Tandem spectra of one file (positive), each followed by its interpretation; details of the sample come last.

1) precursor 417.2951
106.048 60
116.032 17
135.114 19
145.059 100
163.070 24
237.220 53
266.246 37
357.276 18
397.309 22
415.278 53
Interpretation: Ion C21H41N2O6+, likely [M+H]+ of C21H40N2O6; structure open. Class: Carboxylic acids and derivatives. Confidence 0.96. Retention 319 s.
Ranked candidates for C21H40N2O6 [M+H]+: CCCCCCCCCCCCCC(O)CC(=O)NCC(=O)NC(CO)C(=O)O (in silico), p=13%; CC(C)CCCCCCCCCCC(O)CC(=O)NCC(=O)NC(CO)C(=O)O (in silico), p=7%; not listed, p=80%
Peaks: 106.048 = C3H8NO3+; 116.032 = C4H6NO3+; 135.114 = C10H15+; 145.059 = C5H9N2O3+; 163.070 = C5H11N2O4+; 237.220 = C16H29O+; 266.246 = C17H32NO+

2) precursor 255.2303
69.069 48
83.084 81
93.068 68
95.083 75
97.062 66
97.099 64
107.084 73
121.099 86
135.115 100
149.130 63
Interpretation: Composition C16H31O2+; not identified further. Class: Fatty Acyls. Confidence 1.00. Retention 325 s.
Peaks: 69.069 = C5H9+; 83.084 = C6H11+; 93.068 = C7H9+; 95.083 = C7H11+; 97.099 = C7H13+; 107.084 = C8H11+; 121.099 = C9H13+; 135.115 = C10H15+

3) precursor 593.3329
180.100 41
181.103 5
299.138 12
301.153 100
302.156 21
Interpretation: Composition C33H45N4O6+; not identified further. Class: Tetrapyrroles and derivatives. Confidence 1.00. Retention 338 s.
Peaks: 180.100 = C10H14NO2+

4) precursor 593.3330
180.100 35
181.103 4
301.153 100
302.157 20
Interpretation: Composition C33H45N4O6+; not identified further. Class: Tetrapyrroles and derivatives. Confidence 1.00. Retention 341 s.
Peaks: 180.100 = C10H14NO2+

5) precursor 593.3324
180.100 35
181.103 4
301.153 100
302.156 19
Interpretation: Composition C33H45N4O6+; not identified further. Class: Tetrapyrroles and derivatives. Confidence 1.00. Retention 343 s.
Peaks: 180.100 = C10H14NO2+

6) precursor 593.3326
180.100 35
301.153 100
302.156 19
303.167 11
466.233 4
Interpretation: Ion C33H45N4O6+, likely [M+H]+ of C33H44N4O6; structure open. Class: Tetrapyrroles and derivatives. Confidence 0.99. Retention 346 s.
Ranked candidates for C33H44N4O6 [M+H]+: Urobilinogen, CCC1=C(C)C(Cc2[nH]c(Cc3[nH]c(CC4NC(=O)C(C)=C4CC)c(C)c3CCC(=O)O)c(CCC(=O)O)c2C)NC1=O, p=45%; not listed, p=55%
Peaks: 180.100 = C10H14NO2+; 303.167 = C17H23N2O3+; 466.233 = C31H32NO3+

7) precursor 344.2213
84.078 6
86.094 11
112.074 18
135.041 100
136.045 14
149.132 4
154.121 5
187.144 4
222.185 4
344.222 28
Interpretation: Putatively Piperolein B (C21H29NO3, [M+H]+): C(=CCCCCCCC(=O)N1CCCCC1)c1ccc2c(c1)OCO2 Isomers are not excluded. Class: Organoheterocyclic compounds > Benzodioxoles. Retention 347 s.
Peaks: 86.094 = C5H12N+; 112.074 = C6H10NO+; 135.041 = C8H7O2+; 154.121 = C9H16NO+; 344.222 = C21H30NO3+ precursor

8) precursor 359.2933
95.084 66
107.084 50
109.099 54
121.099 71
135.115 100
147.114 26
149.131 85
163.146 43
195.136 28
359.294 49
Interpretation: Composition C24H39O2+; not identified further. Class: Steroids and steroid derivatives. Confidence 1.00. Retention 348 s.
Peaks: 95.084 = C7H11+; 107.084 = C8H11+; 109.099 = C8H13+; 121.099 = C9H13+; 135.115 = C10H15+; 149.131 = C11H17+; 163.146 = C12H19+; 195.136 = C12H19O2+; 359.294 = C24H39O2+ precursor

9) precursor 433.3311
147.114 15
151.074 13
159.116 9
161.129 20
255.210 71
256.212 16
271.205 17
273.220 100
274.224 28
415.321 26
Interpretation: Ion C27H45O4+, likely [M+H]+ of C27H44O4; structure open. Confidence 0.96. Retention 353 s.
Peaks: 147.114 = C11H15+; 151.074 = C9H11O2+; 159.116 = C12H15+; 255.210 = C19H27+; 273.220 = C19H29O+

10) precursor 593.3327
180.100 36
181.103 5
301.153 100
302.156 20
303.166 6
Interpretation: Composition C33H45N4O6+; not identified further. Class: Tetrapyrroles and derivatives. Confidence 1.00. Retention 353 s.
Peaks: 180.100 = C10H14NO2+; 303.166 = C17H23N2O3+

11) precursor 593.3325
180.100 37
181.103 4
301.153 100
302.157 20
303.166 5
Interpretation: Composition C33H45N4O6+; not identified further. Class: Tetrapyrroles and derivatives. Confidence 1.00. Retention 354 s.
Peaks: 180.100 = C10H14NO2+; 303.166 = C17H23N2O3+

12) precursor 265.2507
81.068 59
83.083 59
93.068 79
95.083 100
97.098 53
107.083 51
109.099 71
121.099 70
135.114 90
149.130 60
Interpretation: Composition C18H33O+; not identified further. Confidence 1.00. Retention 358 s.
Peaks: 81.068 = C6H9+; 93.068 = C7H9+; 95.083 = C7H11+; 109.099 = C8H13+; 121.099 = C9H13+; 135.114 = C10H15+; 149.130 = C11H17+

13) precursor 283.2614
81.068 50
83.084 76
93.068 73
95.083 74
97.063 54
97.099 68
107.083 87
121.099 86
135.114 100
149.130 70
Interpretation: Composition C18H35O2+; not identified further. Class: Fatty Acyls. Confidence 1.00. Retention 359 s.
Peaks: 81.068 = C6H9+; 83.084 = C6H11+; 93.068 = C7H9+; 95.083 = C7H11+; 97.063 = C6H9O+; 97.099 = C7H13+; 107.083 = C8H11+; 121.099 = C9H13+; 135.114 = C10H15+; 149.130 = C11H17+

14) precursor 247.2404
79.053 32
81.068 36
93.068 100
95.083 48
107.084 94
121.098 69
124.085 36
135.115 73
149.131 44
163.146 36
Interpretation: Composition C18H31+; not identified further. Confidence 1.00. Retention 361 s.
Peaks: 79.053 = C6H7+; 81.068 = C6H9+; 93.068 = C7H9+; 107.084 = C8H11+; 135.115 = C10H15+; 149.131 = C11H17+; 163.146 = C12H19+

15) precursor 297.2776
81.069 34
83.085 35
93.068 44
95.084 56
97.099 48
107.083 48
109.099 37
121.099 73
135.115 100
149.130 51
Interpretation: Composition C19H37O2+; not identified further. Class: Fatty Acyls. Confidence 1.00. Retention 402 s.
Peaks: 81.069 = C6H9+; 83.085 = C6H11+; 93.068 = C7H9+; 95.084 = C7H11+; 97.099 = C7H13+; 107.083 = C8H11+; 109.099 = C8H13+; 121.099 = C9H13+; 135.115 = C10H15+; 149.130 = C11H17+

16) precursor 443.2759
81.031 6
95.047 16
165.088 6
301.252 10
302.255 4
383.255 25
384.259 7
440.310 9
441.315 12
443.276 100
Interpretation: Ion C25H40NaO5+, likely [M+Na]+ of C25H40O5; structure open. Confidence 0.91. Retention 417 s.
Peaks: 81.031 = C3H6NaO+; 165.088 = C10H13O2+; 383.255 = C25H35O3+; 443.276 = C25H40NaO5+ precursor

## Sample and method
Source: Homo sapiens
Instrument: maXis
Method: positive polarity, maXis Q-TOF
Material: homogenized human fecal material
Project: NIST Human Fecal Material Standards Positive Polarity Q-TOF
